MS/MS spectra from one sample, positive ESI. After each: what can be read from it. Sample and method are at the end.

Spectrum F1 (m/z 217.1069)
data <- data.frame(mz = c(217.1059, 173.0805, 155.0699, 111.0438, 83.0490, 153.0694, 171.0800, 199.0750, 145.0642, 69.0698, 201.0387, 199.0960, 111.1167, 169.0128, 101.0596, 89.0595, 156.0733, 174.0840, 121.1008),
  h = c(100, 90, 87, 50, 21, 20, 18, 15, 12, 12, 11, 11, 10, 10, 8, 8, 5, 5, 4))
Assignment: Ion formula C10H17O5+; adduct and structure open. tR 7.7 min.
Peak assignments: 217.1059: C10H17O5+ precursor; 199.0960: C10H15O4+ (H2O lost); 173.0805: C8H13O4+ (C2H4O lost); 155.0699: C8H11O3+ (C2H6O2 lost); 145.0642: C10H9O+ (H8O4 lost); 121.1008: C9H13+ (CH4O5 lost); 111.1167: C8H15+; 111.0438: C6H7O2+; 101.0596: C5H9O2+; 89.0595: C4H9O2+; 83.0490: C5H7O+; 69.0698: C5H9+

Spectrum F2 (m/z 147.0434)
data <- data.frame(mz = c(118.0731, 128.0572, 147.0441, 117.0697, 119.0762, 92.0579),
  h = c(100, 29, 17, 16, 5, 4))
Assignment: Unknown. tR 7.8 min.

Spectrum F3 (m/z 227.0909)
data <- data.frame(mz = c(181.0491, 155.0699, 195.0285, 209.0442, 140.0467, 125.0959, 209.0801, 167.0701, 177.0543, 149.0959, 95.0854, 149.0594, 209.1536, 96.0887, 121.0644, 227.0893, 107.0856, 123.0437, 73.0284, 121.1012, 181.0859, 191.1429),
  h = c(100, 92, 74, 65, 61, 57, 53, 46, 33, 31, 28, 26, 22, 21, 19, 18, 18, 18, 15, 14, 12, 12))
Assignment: Ion C11H15O5+, likely [M+H]+ of C11H14O5; structure open. Likely class: Organooxygen compounds. tR 7.8 min.
Peak assignments: 227.0893: C11H15O5+ precursor; 209.0801: C11H13O4+ (H2O lost); 181.0859: C10H13O3+ (CH2O2 lost); 181.0491: C9H9O4+ (C2H6O lost); 177.0543: C10H9O3+ (CH6O2 lost); 167.0701: C9H11O3+ (C2H4O2 lost); 155.0699: C8H11O3+ (C3H4O2 lost); 149.0959: C10H13O+ (CH2O4 lost); 149.0594: C9H9O2+ (C2H6O3 lost); 140.0467: C7H8O3+•; 125.0959: C8H13O+; 123.0437: C7H7O2+; 121.1012: C9H13+; 121.0644: C8H9O+; 107.0856: C8H11+; 95.0854: C7H11+; 73.0284: C3H5O2+
Possible structures for C11H14O5 [M+H]+ (probability): COc1cc(C(=O)CCO)cc(OC)c1O (0.19); 3-hydroxy-1-(2-hydroxy-4,5-dimethoxyphenyl)propan-1-one, COc1cc(O)c(C(=O)CCO)cc1OC (0.04); 3-hydroxy-1-(3-hydroxy-4,5-dimethoxyphenyl)propan-1-one, COc1cc(C(=O)CCO)cc(O)c1OC (0.04); not listed (0.73)

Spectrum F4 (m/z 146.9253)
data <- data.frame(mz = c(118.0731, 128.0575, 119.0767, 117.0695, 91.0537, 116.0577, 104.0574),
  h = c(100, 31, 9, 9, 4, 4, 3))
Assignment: Unassigned. tR 7.8 min.

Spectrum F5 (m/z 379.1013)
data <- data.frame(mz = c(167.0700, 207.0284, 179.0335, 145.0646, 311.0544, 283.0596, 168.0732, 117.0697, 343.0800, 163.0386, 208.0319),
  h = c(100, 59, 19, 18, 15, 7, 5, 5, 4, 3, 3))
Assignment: Ion C18H19O9+, likely [M+H]+ of C18H18O9; structure open. tR 7.8 min.
Peak assignments: 343.0800: C18H15O7+ (2 H2O lost); 311.0544: C17H11O6+ (CH8O3 lost); 283.0596: C16H11O5+ (C2H8O4 lost); 207.0284: C10H7O5+; 179.0335: C9H7O4+; 167.0700: C9H11O3+; 145.0646: C10H9O+; 117.0697: C9H9+

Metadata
Listed for the study as a whole: Aspergillaceae sp., Meruliaceae sp.
MS platform: Q Exactive Plus
This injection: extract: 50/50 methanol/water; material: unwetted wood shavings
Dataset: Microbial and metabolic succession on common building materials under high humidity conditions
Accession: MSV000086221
